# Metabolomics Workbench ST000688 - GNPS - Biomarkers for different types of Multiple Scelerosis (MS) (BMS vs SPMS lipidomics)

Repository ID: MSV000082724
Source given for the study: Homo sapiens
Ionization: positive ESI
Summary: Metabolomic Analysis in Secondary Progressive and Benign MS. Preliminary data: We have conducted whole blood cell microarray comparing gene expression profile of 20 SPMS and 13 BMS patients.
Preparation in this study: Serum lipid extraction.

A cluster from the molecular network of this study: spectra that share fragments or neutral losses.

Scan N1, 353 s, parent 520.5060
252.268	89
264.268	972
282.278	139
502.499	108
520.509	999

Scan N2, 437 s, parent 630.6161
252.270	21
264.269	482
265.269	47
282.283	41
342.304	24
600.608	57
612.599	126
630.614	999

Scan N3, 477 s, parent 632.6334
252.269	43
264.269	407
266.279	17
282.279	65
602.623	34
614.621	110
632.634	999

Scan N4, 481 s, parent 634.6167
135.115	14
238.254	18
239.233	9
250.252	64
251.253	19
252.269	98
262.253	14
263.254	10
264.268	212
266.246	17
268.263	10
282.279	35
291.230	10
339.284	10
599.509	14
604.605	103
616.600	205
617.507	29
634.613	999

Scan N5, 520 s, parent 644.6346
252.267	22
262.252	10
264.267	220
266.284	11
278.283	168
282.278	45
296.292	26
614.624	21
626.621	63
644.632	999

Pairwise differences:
N3 vs N1: delta m/z 112.127, +C8H16
N3 vs N2: delta m/z 2.017, +H2
N5 vs N3: delta m/z 12.001, +C
N4 vs N3: delta m/z 1.983, +O -CH2

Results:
N3: Peaks explained: 614.621 C42H80NO+, 282.279 C18H36NO+, 264.269 C18H34N+, 252.269 C17H34N+. Cer 18:1;O2/24:0, C42H83NO3, [M+H-H2O]+; ceramide by its class-specific fragments.
N1: Composition C34H66NO2+; not identified further.
N2: Fragments are those of a ceramide. Mass fits Cer 18:1;O2/24:1, C42H81NO3, as [M+H-H2O]+.
N5: Composition C43H82NO2+; not identified further. Class: Sphingolipids.
N4: Fragment formulas: 616.600 C41H78NO2+, 604.605 C40H78NO2+, 264.268 C18H34N+, 252.269 C17H34N+. Composition C41H80NO3+; not identified further.
